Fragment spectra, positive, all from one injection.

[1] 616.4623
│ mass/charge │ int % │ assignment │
│ 117.091 │ 100 │ C6H13O2+ │
│ 175.133 │ 37 │ C9H19O3+ │
│ 230.248 │ 24 │ C14H32NO+ │
│ 115.075 │ 14 │ C6H11O2+ │
│ 233.175 │ 12 │ C12H25O4+ │
│ 87.044 │ 10 │ C4H7O2+ │
│ 99.081 │ 9 │ C6H11O+ │
│ 280.188 │ 8 │  │
│ 89.060 │ 7 │ C4H9O2+ │
│ 488.360 │ 6 │  │
│ 226.180 │ 6 │ C13H24NO2+ │
│ 470.345 │ 5 │  │
│ 95.086 │ 5 │ C7H11+ │
│ 97.065 │ 5 │ C6H9O+ │
│ 81.070 │ 5 │ C6H9+ │
│ 109.101 │ 4 │ C8H13+ │
│ 101.096 │ 4 │  │
│ 175.076 │ 4 │  │
│ 359.183 │ 4 │  │
│ 123.081 │ 4 │  │
Result: Ion formula C30H66NO11+; adduct and structure open. (p = 0.99). RT = 328 s

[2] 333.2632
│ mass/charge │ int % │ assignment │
│ 117.055 │ 100 │ C5H9O3+ │
│ 89.060 │ 20 │  │
│ 85.101 │ 15 │ C6H13+ │
│ 87.044 │ 8 │ C4H7O2+ │
│ 151.096 │ 8 │ C6H15O4+ │
│ 107.070 │ 6 │ C4H11O3+ │
│ 103.075 │ 6 │ C5H11O2+ │
│ 179.091 │ 5 │ C7H15O5+ │
│ 119.070 │ 4 │ C5H11O3+ │
│ 133.086 │ 3 │  │
│ 103.039 │ 3 │  │
│ 83.086 │ 3 │  │
Result: C18H37O5+; most likely C18H36O5 as [M+H]+. No structure assigned. (p = 0.92). RT = 379 s

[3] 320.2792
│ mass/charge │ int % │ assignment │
│ 89.060 │ 100 │  │
│ 151.097 │ 98 │ C6H15O4+ │
│ 97.101 │ 30 │ C7H13+ │
│ 133.086 │ 29 │  │
│ 277.237 │ 25 │ C15H33O4+ (loss of C2H5N) │
│ 284.295 │ 21 │  │
│ 83.086 │ 18 │ C6H11+ │
│ 85.101 │ 16 │ C6H13+ │
│ 95.085 │ 13 │ C7H11+ │
│ 303.254 │ 13 │ C17H35O4+ (loss of NH3) │
│ 93.070 │ 13 │ C7H9+ │
│ 81.070 │ 10 │ C6H9+ │
│ 302.218 │ 10 │  │
│ 133.101 │ 9 │ C10H13+ │
│ 109.101 │ 8 │ C8H13+ │
│ 302.185 │ 7 │  │
│ 303.194 │ 7 │  │
│ 211.112 │ 7 │  │
│ 111.117 │ 7 │ C8H15+ │
│ 288.166 │ 6 │  │
│ 121.101 │ 6 │ C9H13+ │
│ 119.086 │ 5 │ C9H11+ │
│ 243.138 │ 5 │  │
│ 134.105 │ 5 │  │
│ 171.117 │ 5 │  │
│ 113.060 │ 5 │ C6H9O2+ │
│ 110.104 │ 5 │  │
│ 94.073 │ 4 │  │
Result: Ion formula C17H38NO4+; adduct and structure open. (p = 0.99). RT = 351 s.
Possible structures for C17H34O4 [M+NH4]+ (probability): CCCCCCCCCC=COCCOCCOCCO (in silico) 10% | other 90%

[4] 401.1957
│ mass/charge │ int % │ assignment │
│ 401.195 │ 100 │ C23H29O6+ (precursor) │
│ 383.185 │ 14 │ C23H27O5+ (loss of H2O) │
│ 121.101 │ 9 │ C9H13+ │
│ 323.164 │ 9 │ C21H23O3+ (loss of C2H6O3) │
│ 355.191 │ 8 │ C22H27O4+ (loss of CH2O2) │
│ 119.086 │ 8 │ C9H11+ │
│ 295.169 │ 8 │ C20H23O2+ │
│ 171.117 │ 7 │ C13H15+ │
│ 157.102 │ 7 │ C12H13+ │
│ 107.086 │ 7 │ C8H11+ │
│ 199.112 │ 6 │ C14H15O+ │
│ 189.091 │ 6 │ C12H13O2+ │
│ 369.171 │ 6 │ C22H25O5+ (loss of CH4O) │
│ 133.101 │ 6 │ C10H13+ │
│ 109.101 │ 6 │ C8H13+ │
│ 309.185 │ 6 │ C21H25O2+ (loss of C2H4O4) │
│ 225.129 │ 6 │  │
│ 109.065 │ 6 │ C7H9O+ │
│ 185.133 │ 6 │ C14H17+ │
│ 255.139 │ 6 │ C17H19O2+ │
│ 177.090 │ 6 │ C11H13O2+ │
│ 159.117 │ 5 │ C12H15+ │
│ 337.179 │ 5 │ C22H25O3+ (loss of CH2O2 + H2O) │
│ 135.080 │ 5 │ C9H11O+ │
│ 145.101 │ 5 │ C11H13+ │
│ 95.049 │ 5 │ C6H7O+ │
│ 151.076 │ 5 │ C9H11O2+ │
│ 221.133 │ 5 │ C17H17+ │
Result: Ion formula C23H29O6+; adduct and structure open. (p = 0.99). RT = 321 s

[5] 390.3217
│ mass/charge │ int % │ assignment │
│ 113.060 │ 100 │ C6H9O2+ │
│ 87.044 │ 35 │ C4H7O2+ │
│ 157.086 │ 33 │ C8H13O3+ │
│ 107.070 │ 26 │ C4H11O3+ │
│ 89.060 │ 17 │  │
│ 247.227 │ 14 │ C14H31O3+ │
│ 335.295 │ 13 │  │
│ 127.076 │ 12 │ C7H11O2+ │
│ 95.085 │ 11 │ C7H11+ │
│ 111.044 │ 11 │ C6H7O2+ │
│ 97.065 │ 10 │ C6H9O+ │
│ 85.101 │ 7 │ C6H13+ │
│ 81.070 │ 7 │ C6H9+ │
│ 109.102 │ 7 │ C8H13+ │
│ 216.101 │ 6 │  │
│ 171.102 │ 6 │ C9H15O3+ │
│ 85.065 │ 6 │ C5H9O+ │
│ 137.096 │ 5 │ C9H13O+ │
│ 129.053 │ 5 │  │
│ 201.112 │ 5 │ C10H17O4+ │
Result: Ion formula C21H44NO5+; adduct and structure open. This ion alone may not settle the call. (p = 0.90). RT = 383 s

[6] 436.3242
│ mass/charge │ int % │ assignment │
│ 159.065 │ 100 │ C7H11O4+ │
│ 153.091 │ 82 │ C9H13O2+ │
│ 209.154 │ 45 │ C13H21O2+ │
│ 115.039 │ 35 │ C5H7O3+ │
│ 99.044 │ 30 │ C5H7O2+ │
│ 89.060 │ 16 │ C4H9O2+ │
│ 228.196 │ 14 │ C13H26NO2+ │
│ 85.101 │ 11 │ C6H13+ │
│ 133.086 │ 7 │ C6H13O3+ │
│ 87.044 │ 7 │ C4H7O2+ │
│ 233.102 │ 5 │ C10H17O6+ │
│ 175.148 │ 5 │ C13H19+ │
│ 193.159 │ 3 │  │
│ 109.101 │ 3 │  │
│ 287.257 │ 3 │  │
│ 95.086 │ 3 │  │
│ 239.149 │ 2 │  │
│ 141.091 │ 2 │  │
│ 81.070 │ 2 │  │
│ 107.071 │ 2 │  │
Result: C22H46NO7+; most likely C22H42O7 as [M+NH4]+. No structure assigned. (p = 0.91). RT = 380 s

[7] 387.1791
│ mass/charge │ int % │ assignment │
│ 387.179 │ 100 │ C22H27O6+ (precursor) │
│ 369.171 │ 19 │ C22H25O5+ (loss of H2O) │
│ 341.175 │ 18 │ C21H25O4+ (loss of CH2O2) │
│ 107.086 │ 9 │ C8H11+ │
│ 145.102 │ 9 │ C11H13+ │
│ 253.122 │ 9 │ C17H17O2+ │
│ 323.164 │ 8 │ C21H23O3+ (loss of CH2O2 + H2O) │
│ 267.138 │ 8 │ C18H19O2+ │
│ 183.117 │ 8 │ C14H15+ │
│ 295.168 │ 8 │ C20H23O2+ (loss of C2H4O4) │
│ 171.117 │ 7 │ C13H15+ │
│ 281.153 │ 7 │ C19H21O2+ │
│ 327.158 │ 7 │ C20H23O4+ (loss of C2H4O2) │
│ 123.080 │ 7 │ C8H11O+ │
│ 177.092 │ 7 │ C11H13O2+ │
│ 157.101 │ 7 │ C12H13+ │
│ 133.101 │ 7 │ C10H13+ │
│ 151.075 │ 7 │ C9H11O2+ │
│ 149.096 │ 7 │ C10H13O+ │
│ 189.091 │ 6 │ C12H13O2+ │
│ 159.117 │ 6 │ C12H15+ │
│ 119.086 │ 6 │ C9H11+ │
│ 135.081 │ 6 │ C9H11O+ │
│ 227.107 │ 6 │ C15H15O2+ │
│ 313.144 │ 6 │ C19H21O4+ (loss of C3H6O2) │
│ 105.070 │ 6 │ C8H9+ │
│ 137.096 │ 6 │ C9H13O+ │
│ 235.149 │ 6 │ C18H19+ │
Result: Ion formula C22H27O6+; adduct and structure open. (p = 0.95). RT = 287 s

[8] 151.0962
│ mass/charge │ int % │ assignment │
│ 89.060 │ 100 │ C4H9O2+ (loss of C2H6O2) │
│ 151.098 │ 12 │ C6H15O4+ (precursor) │
│ 111.079 │ 10 │  │
│ 110.071 │ 8 │  │
│ 87.004 │ 6 │  │
│ 95.086 │ 4 │  │
│ 93.070 │ 4 │  │
│ 113.964 │ 3 │  │
│ 107.070 │ 3 │  │
│ 109.101 │ 3 │  │
│ 134.071 │ 2 │  │
│ 133.086 │ 2 │  │
│ 130.087 │ 2 │  │
│ 81.070 │ 2 │  │
Result: Ion formula C6H15O4+; adduct and structure open. Possibly formed in the source. (p = 1.00). RT = 360 s

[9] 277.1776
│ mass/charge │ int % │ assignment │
│ 277.178 │ 100 │ C15H26NaO3+ (precursor) │
│ 105.070 │ 10 │ C8H9+ │
│ 149.023 │ 10 │  │
│ 131.086 │ 10 │ C10H11+ │
│ 97.101 │ 9 │ C7H13+ │
│ 107.086 │ 8 │ C8H11+ │
│ 83.086 │ 6 │ C6H11+ │
│ 149.096 │ 6 │ C10H13O+ │
│ 89.060 │ 5 │  │
│ 121.101 │ 4 │ C9H13+ │
│ 259.169 │ 4 │  │
│ 217.122 │ 4 │  │
│ 107.070 │ 4 │ C4H11O3+ │
│ 93.070 │ 3 │ C7H9+ │
│ 171.116 │ 3 │ C13H15+ │
│ 91.054 │ 3 │ C7H7+ │
│ 150.104 │ 3 │ C10H14O+• │
│ 159.118 │ 3 │ C12H15+ │
│ 123.080 │ 3 │ C8H11O+ │
│ 245.118 │ 3 │  │
│ 231.174 │ 3 │  │
│ 135.080 │ 3 │ C9H11O+ │
│ 117.070 │ 3 │ C9H9+ │
│ 259.133 │ 3 │  │
│ 175.112 │ 3 │ C12H15O+ │
│ 108.093 │ 3 │  │
│ 119.086 │ 3 │ C9H11+ │
│ 203.107 │ 3 │  │
Result: Ion formula C15H26NaO3+; adduct and structure open. This ion alone may not settle the call. (p = 0.98). RT = 332 s

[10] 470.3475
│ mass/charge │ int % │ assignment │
│ 193.086 │ 100 │ C11H13O3+ │
│ 107.049 │ 49 │ C7H7O+ │
│ 87.044 │ 42 │ C4H7O2+ │
│ 89.060 │ 4 │  │
│ 85.101 │ 2 │  │
Result: Ion formula probably C26H48NO6+. (p = 0.76). RT = 378 s

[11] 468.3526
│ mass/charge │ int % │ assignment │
│ 151.097 │ 100 │ C6H15O4+ │
│ 89.060 │ 84 │ C4H9O2+ │
│ 305.269 │ 58 │ C17H37O4+ │
│ 133.086 │ 25 │ C6H13O3+ │
│ 85.029 │ 17 │ C4H5O2+ │
│ 85.101 │ 13 │ C6H13+ │
│ 87.044 │ 9 │ C4H7O2+ │
│ 107.070 │ 9 │ C4H11O3+ │
│ 75.044 │ 9 │ C3H7O2+ │
│ 129.055 │ 6 │ C6H9O3+ │
│ 213.185 │ 5 │ C13H25O2+ │
│ 243.232 │ 2 │  │
│ 111.044 │ 2 │  │
│ 261.244 │ 2 │  │
│ 99.044 │ 2 │  │
Result: C23H50NO8+; most likely C23H46O8 as [M+NH4]+. No structure assigned. (p = 0.96). RT = 355 s

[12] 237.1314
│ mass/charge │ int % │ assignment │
│ 111.117 │ 100 │ C8H15+ │
│ 139.021 │ 93 │ C7H7OS+ (loss of C7H14) │
│ 237.132 │ 59 │ C14H21OS+ (precursor) │
│ 167.053 │ 28 │ C9H11OS+ (loss of C5H10) │
│ 125.006 │ 17 │ C6H5OS+ │
│ 95.049 │ 4 │  │
│ 83.086 │ 3 │  │
│ 205.097 │ 3 │  │
│ 191.106 │ 3 │  │
│ 177.090 │ 2 │  │
Result: Ion formula C14H21OS+; adduct and structure open. (p = 1.00). RT = 205 s

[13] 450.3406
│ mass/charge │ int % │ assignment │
│ 173.081 │ 100 │ C8H13O4+ │
│ 129.055 │ 47 │ C6H9O3+ │
│ 101.060 │ 40 │ C5H9O2+ │
│ 89.060 │ 29 │ C4H9O2+ │
│ 99.044 │ 26 │ C5H7O2+ │
│ 85.101 │ 18 │ C6H13+ │
│ 247.118 │ 16 │ C11H19O6+ │
│ 141.054 │ 14 │ C7H9O3+ │
│ 81.034 │ 11 │ C5H5O+ │
│ 151.096 │ 10 │ C6H15O4+ │
│ 133.086 │ 8 │ C6H13O3+ │
│ 111.080 │ 8 │ C7H11O+ │
│ 287.258 │ 7 │ C17H35O3+ │
│ 107.070 │ 6 │ C4H11O3+ │
│ 83.086 │ 6 │ C6H11+ │
│ 117.091 │ 6 │ C6H13O2+ │
│ 305.269 │ 6 │ C17H37O4+ │
│ 155.107 │ 5 │ C9H15O2+ │
│ 155.179 │ 5 │ C11H23+ │
│ 87.044 │ 5 │ C4H7O2+ │
│ 171.102 │ 4 │ C9H15O3+ │
│ 99.117 │ 4 │ C7H15+ │
│ 81.070 │ 4 │  │
│ 97.101 │ 3 │  │
│ 113.059 │ 3 │  │
│ 85.065 │ 3 │  │
│ 129.091 │ 2 │  │
│ 123.117 │ 2 │  │
Result: C23H48NO7+; most likely C23H44O7 as [M+NH4]+. No structure assigned. (p = 0.95). RT = 384 s

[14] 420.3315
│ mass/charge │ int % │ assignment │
│ 135.117 │ 100 │ C10H15+ │
│ 195.123 │ 75 │ C8H19O5+ │
│ 89.060 │ 43 │  │
│ 191.179 │ 36 │ C14H23+ │
│ 107.085 │ 27 │ C8H11+ │
│ 95.085 │ 25 │ C7H11+ │
│ 121.101 │ 24 │ C9H13+ │
│ 133.086 │ 23 │  │
│ 151.096 │ 20 │ C6H15O4+ │
│ 109.101 │ 18 │ C8H13+ │
│ 83.086 │ 15 │ C6H11+ │
│ 153.127 │ 14 │ C10H17O+ │
│ 93.070 │ 13 │ C7H9+ │
│ 149.132 │ 12 │ C11H17+ │
│ 209.190 │ 7 │ C14H25O+ │
│ 119.085 │ 6 │ C9H11+ │
│ 107.070 │ 6 │ C4H11O3+ │
│ 97.065 │ 6 │ C6H9O+ │
│ 125.096 │ 5 │ C8H13O+ │
│ 177.112 │ 5 │  │
│ 81.070 │ 3 │  │
│ 123.117 │ 3 │  │
│ 111.080 │ 3 │  │
│ 91.054 │ 3 │  │
│ 253.216 │ 3 │  │
│ 97.101 │ 2 │  │
│ 79.054 │ 2 │  │
│ 137.132 │ 2 │  │
Result: C22H46NO6+; most likely C22H42O6 as [M+NH4]+. No structure assigned. (p = 0.91). RT = 340 s

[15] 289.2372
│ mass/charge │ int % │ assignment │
│ 117.055 │ 100 │ C5H9O3+ │
│ 103.039 │ 53 │ C4H7O3+ │
│ 135.065 │ 19 │ C5H11O4+ │
│ 85.101 │ 10 │ C6H13+ │
│ 75.044 │ 6 │ C3H7O2+ │
│ 91.868 │ 5 │  │
│ 225.810 │ 4 │  │
│ 249.215 │ 3 │  │
│ 239.912 │ 3 │  │
│ 258.926 │ 3 │  │
│ 157.101 │ 3 │  │
│ 111.953 │ 3 │  │
│ 90.103 │ 3 │  │
Result: C16H33O4+; most likely C16H32O4 as [M+H]+. No structure assigned. (p = 0.96). RT = 382 s

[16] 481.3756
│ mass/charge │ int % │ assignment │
│ 89.060 │ 100 │ C4H9O2+ │
│ 133.086 │ 43 │ C6H13O3+ │
│ 85.101 │ 20 │ C6H13+ │
│ 177.112 │ 9 │ C8H17O4+ │
│ 87.044 │ 4 │  │
│ 117.091 │ 3 │  │
│ 97.101 │ 3 │  │
│ 107.070 │ 3 │  │
│ 99.117 │ 3 │  │
Result: Ion formula C25H53O8+; adduct and structure open. (p = 0.98). RT = 368 s

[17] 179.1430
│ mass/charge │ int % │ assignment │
│ 179.143 │ 100 │ C12H19O+ (precursor) │
│ 109.065 │ 16 │ C7H9O+ (loss of C5H10) │
│ 95.085 │ 12 │ C7H11+ (loss of C5H8O) │
│ 123.080 │ 9 │ C8H11O+ (loss of C4H8) │
│ 81.070 │ 7 │ C6H9+ (loss of C6H10O) │
│ 119.086 │ 6 │ C9H11+ (loss of C3H8O) │
│ 161.132 │ 5 │ C12H17+ (loss of H2O) │
│ 121.101 │ 5 │ C9H13+ (loss of C3H6O) │
│ 105.070 │ 4 │ C8H9+ (loss of C4H10O) │
│ 137.096 │ 3 │ C9H13O+ (loss of C3H6) │
│ 133.101 │ 3 │ C10H13+ (loss of C2H6O) │
│ 135.117 │ 3 │ C10H15+ (loss of C2H4O) │
│ 109.101 │ 3 │ C8H13+ (loss of C4H6O) │
│ 107.085 │ 2 │ C8H11+ (loss of C4H8O) │
│ 83.049 │ 2 │ C5H7O+ (loss of C7H12) │
│ 93.070 │ 2 │ C7H9+ (loss of C5H10O) │
│ 151.112 │ 1 │ C10H15O+ (loss of C2H4) │
│ 79.054 │ 1 │ C6H7+ │
│ 83.085 │ 1 │ C6H11+ (loss of C6H8O) │
│ 97.065 │ 1 │ C6H9O+ (loss of C6H10) │
│ 137.132 │ 1 │ C10H17+ (loss of C2H2O) │
│ 91.054 │ 1 │ C7H7+ (loss of C5H12O) │
│ 161.096 │ 1 │  │
│ 123.117 │ 1 │ C9H15+ (loss of C3H4O) │
│ 151.028 │ 1 │  │
│ 95.049 │ 1 │ C6H7O+ (loss of C6H12) │
│ 111.080 │ 1 │ C7H11O+ (loss of C5H8) │
│ 151.075 │ 1 │  │
Result: Ion formula C12H19O+; adduct and structure open. (p = 1.00). RT = 338 s

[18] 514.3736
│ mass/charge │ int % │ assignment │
│ 193.086 │ 100 │ C11H13O3+ │
│ 107.049 │ 42 │ C7H7O+ │
│ 87.044 │ 38 │ C4H7O2+ │
│ 89.060 │ 5 │  │
│ 85.101 │ 2 │  │
Result: C28H52NO7+; most likely C28H48O7 as [M+NH4]+. No structure assigned. (p = 0.91). RT = 377 s.
Possible structures for C28H48O7 [M+NH4]+ (probability): CCCCCCCCCCCOCCOCCOCCOCCOC(=O)CCc1ccc(O)cc1 (in silico) 19% | other 81%

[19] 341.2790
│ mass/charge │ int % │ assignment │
│ 89.060 │ 100 │  │
│ 85.101 │ 45 │ C6H13+ │
│ 99.055 │ 14 │ C4H7N2O+ │
│ 125.071 │ 10 │ C6H9N2O+ │
│ 97.101 │ 9 │ C7H13+ │
│ 83.086 │ 6 │ C6H11+ │
│ 187.108 │ 4 │  │
│ 83.061 │ 4 │  │
│ 107.071 │ 3 │  │
│ 99.117 │ 3 │  │
Result: Formula only (level 4): C19H36N2O3, [M+H]+. RT = 371 s

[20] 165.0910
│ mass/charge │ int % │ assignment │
│ 147.080 │ 100 │ C10H11O+ (loss of H2O) │
│ 165.091 │ 71 │ C10H13O2+ (precursor) │
│ 119.086 │ 28 │ C9H11+ (loss of CH2O2) │
│ 123.080 │ 10 │ C8H11O+ (loss of C2H2O) │
│ 91.054 │ 4 │  │
│ 132.057 │ 3 │  │
│ 109.101 │ 2 │  │
Result: Ion formula C10H13O2+; adduct and structure open. (p = 1.00). RT = 313 s

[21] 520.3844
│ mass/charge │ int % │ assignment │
│ 89.060 │ 100 │  │
│ 85.101 │ 44 │ C6H13+ │
│ 167.070 │ 15 │ C9H11O3+ │
│ 177.112 │ 14 │  │
│ 133.086 │ 14 │  │
│ 243.232 │ 14 │ C15H31O2+ │
│ 195.123 │ 13 │ C8H19O5+ │
│ 139.075 │ 12 │ C8H11O2+ │
│ 199.097 │ 9 │ C10H15O4+ │
│ 349.295 │ 7 │ C19H41O5+ │
│ 99.117 │ 7 │ C7H15+ │
│ 155.179 │ 6 │ C11H23+ │
│ 97.101 │ 5 │ C7H13+ │
│ 243.123 │ 5 │ C12H19O5+ │
│ 151.096 │ 5 │ C6H15O4+ │
│ 117.091 │ 4 │ C6H13O2+ │
│ 115.075 │ 4 │  │
│ 211.096 │ 4 │  │
│ 97.065 │ 4 │  │
│ 287.257 │ 3 │  │
│ 113.133 │ 3 │  │
│ 83.086 │ 3 │  │
│ 107.070 │ 3 │  │
│ 111.044 │ 2 │  │
│ 87.044 │ 2 │  │
│ 393.322 │ 2 │  │
│ 155.070 │ 2 │  │
Result: C27H54NO8+; most likely C27H50O8 as [M+NH4]+. No structure assigned. (p = 0.98). RT = 382 s

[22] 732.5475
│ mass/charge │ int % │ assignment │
│ 117.091 │ 100 │ C6H13O2+ │
│ 258.279 │ 41 │ C16H36NO+ │
│ 175.133 │ 29 │ C9H19O3+ │
│ 115.075 │ 16 │ C6H11O2+ │
│ 233.175 │ 15 │ C12H25O4+ │
│ 99.081 │ 9 │ C6H11O+ │
│ 561.063 │ 5 │  │
│ 332.815 │ 5 │  │
│ 112.036 │ 4 │  │
│ 101.097 │ 4 │ C6H13O+ │
│ 87.044 │ 3 │  │
Result: Ion formula C36H78NO13+; adduct and structure open. Class: Organooxygen compounds. (p = 0.97). RT = 344 s

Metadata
Source given for the study: environmental samples
MS platform: Q Exactive
Preparation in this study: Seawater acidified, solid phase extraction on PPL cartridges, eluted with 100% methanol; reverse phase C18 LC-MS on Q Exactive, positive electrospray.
Material: dissolved organic matter from seawater (PPL extract)
Extract: solid phase extraction (PPL), methanol
Method: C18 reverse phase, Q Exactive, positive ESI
Title: Lab ETNP 2017 and 2018
MassIVE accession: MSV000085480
